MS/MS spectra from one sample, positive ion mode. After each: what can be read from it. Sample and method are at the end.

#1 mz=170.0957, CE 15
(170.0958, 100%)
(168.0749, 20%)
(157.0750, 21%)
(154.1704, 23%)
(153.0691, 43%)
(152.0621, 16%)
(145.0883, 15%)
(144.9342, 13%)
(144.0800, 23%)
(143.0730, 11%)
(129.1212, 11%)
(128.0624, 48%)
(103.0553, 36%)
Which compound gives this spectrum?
The ion is C12H12N+. (p = 0.97). Retention 620 s.
Assigned peaks: 103.0553: C8H7+ (C4H5N lost); 144.0800: C10H10N+ (C2H2 lost); 153.0691: C12H9+ (NH3 lost); 170.0958: C12H12N+ (precursor)

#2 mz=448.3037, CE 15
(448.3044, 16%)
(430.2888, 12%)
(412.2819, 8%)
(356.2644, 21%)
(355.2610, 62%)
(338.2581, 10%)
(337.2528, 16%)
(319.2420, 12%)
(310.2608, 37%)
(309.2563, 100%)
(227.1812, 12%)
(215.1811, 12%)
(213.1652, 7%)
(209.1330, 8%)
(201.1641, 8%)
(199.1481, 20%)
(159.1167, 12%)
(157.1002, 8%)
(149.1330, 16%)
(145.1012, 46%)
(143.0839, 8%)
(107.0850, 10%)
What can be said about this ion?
The ion is C26H42NO5+. Likely class: Steroids and steroid derivatives. (p = 1.00). Retention 439 s.
Assigned peaks: 107.0850: C8H11+; 145.1012: C11H13+; 149.1330: C11H17+; 157.1002: C12H13+; 159.1167: C12H15+; 199.1481: C15H19+; 201.1641: C15H21+; 209.1330: C16H17+; 213.1652: C16H21+; 215.1811: C16H23+; 227.1812: C17H23+; 309.2563: C23H33+; 319.2420: C24H31+; 337.2528: C24H33O+; 355.2610: C24H35O2+ (C2H7NO3 lost); 412.2819: C26H38NO3+ (2 H2O lost); 448.3044: C26H42NO5+ (precursor)

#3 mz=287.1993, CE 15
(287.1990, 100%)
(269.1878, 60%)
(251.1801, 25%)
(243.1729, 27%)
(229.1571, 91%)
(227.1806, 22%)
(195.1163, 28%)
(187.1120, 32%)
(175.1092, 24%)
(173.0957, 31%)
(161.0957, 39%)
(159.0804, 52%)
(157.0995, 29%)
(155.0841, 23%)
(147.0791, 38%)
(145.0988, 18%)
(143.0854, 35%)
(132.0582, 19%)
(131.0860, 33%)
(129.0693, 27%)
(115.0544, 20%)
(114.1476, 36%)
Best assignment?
The ion is C19H27O2+. (p = 0.98). Retention 394 s.
Assigned peaks: 115.0544: C9H7+; 129.0693: C10H9+; 131.0860: C10H11+; 143.0854: C11H11+; 159.0804: C11H11O+; 161.0957: C11H13O+; 173.0957: C12H13O+; 187.1120: C13H15O+; 227.1806: C17H23+ (C2H4O2 lost); 229.1571: C16H21O+ (C3H6O lost); 243.1729: C17H23O+ (C2H4O lost); 251.1801: C19H23+ (2 H2O lost); 287.1990: C19H27O2+ (precursor)
Ranked candidates for C19H26O2 [M+H]+: Methyldienolone, CC1(O)CCC2C3CCC4=CC(=O)CCC4=C3CCC21C: 0.19; CC1CC2=CC(=O)CCC2=C2CCC3(C)C(O)CCC3C21: 0.08; CC12CCC3C(C(=O)CC4CCCCC43C)C1=CC(=O)C2: 0.04; 6-Dehydrotestosterone, CC12CCC(=O)C=C1C=CC1C2CCC2(C)C(O)CCC12: 0.04; CC(=O)C1(C)CCC2C(C=CC3=CC(=O)CCC32C)C1C: 0.04; not listed: 0.61

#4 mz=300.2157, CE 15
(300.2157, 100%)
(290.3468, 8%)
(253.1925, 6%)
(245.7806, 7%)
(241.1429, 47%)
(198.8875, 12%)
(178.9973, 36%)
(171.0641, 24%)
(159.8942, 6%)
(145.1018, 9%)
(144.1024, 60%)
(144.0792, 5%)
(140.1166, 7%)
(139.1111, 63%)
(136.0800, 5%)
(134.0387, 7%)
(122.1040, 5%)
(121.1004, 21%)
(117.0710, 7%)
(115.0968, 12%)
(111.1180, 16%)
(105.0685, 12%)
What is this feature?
The ion is C16H30NO4+. Likely class: Fatty Acyls. (p = 1.00). Retention 377 s.
Assigned peaks: 111.1180: C8H15+; 117.0710: C9H9+; 121.1004: C9H13+; 139.1111: C9H15O+; 144.1024: C7H14NO2+; 145.1018: C11H13+; 171.0641: C8H11O4+; 241.1429: C13H21O4+ (C3H9N lost); 300.2157: C16H30NO4+ (precursor)

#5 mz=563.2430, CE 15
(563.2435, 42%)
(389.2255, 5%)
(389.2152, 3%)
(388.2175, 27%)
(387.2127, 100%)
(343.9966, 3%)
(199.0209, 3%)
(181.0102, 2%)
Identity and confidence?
C27H40NaO11+; most likely C27H40O11 as [M+Na]+. No structure assigned. (p = 0.97). Retention 382 s.
Assigned peaks: 387.2127: C21H32NaO5+; 563.2435: C27H40NaO11+ (precursor)
Ranked candidates for C27H40O11 [M+Na]+: Tetrahydroaldosterone-3-glucuronide, CC12CCC(OC3OC(C(=O)O)C(O)C(O)C3O)CC1CCC1C2C2CC3(C(O)O2)C(C(=O)CO)CCC13: 0.16; CC12CCC(O)CC1CCC1C2C(=O)CC2(C)C1CCC2(O)C(=O)COC1OC(C(=O)O)C(O)C(O)C1O: 0.12; not listed: 0.72

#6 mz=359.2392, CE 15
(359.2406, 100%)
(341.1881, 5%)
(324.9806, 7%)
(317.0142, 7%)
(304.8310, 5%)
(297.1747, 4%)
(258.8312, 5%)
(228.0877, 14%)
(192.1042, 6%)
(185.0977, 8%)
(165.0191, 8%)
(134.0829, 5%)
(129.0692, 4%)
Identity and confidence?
Unknown. Retention 556 s.

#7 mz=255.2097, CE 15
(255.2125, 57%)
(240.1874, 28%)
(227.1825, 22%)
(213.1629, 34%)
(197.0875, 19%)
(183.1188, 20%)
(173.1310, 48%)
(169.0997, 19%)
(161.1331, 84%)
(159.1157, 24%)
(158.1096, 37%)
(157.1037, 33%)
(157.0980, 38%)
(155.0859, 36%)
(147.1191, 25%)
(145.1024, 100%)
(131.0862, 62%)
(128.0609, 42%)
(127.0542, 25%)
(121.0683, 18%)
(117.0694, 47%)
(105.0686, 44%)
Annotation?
The ion is C19H27+. Another ion of the same compound would help confirm this. (p = 0.93). Retention 429 s.
Assigned peaks: 105.0686: C8H9+; 117.0694: C9H9+; 127.0542: C10H7+; 131.0862: C10H11+; 145.1024: C11H13+; 155.0859: C12H11+; 159.1157: C12H15+ (C7H12 lost); 161.1331: C12H17+ (C7H10 lost); 213.1629: C16H21+ (C3H6 lost); 255.2125: C19H27+ (precursor)

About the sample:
Mass spectrometer: Waters SYNAPT G2-S
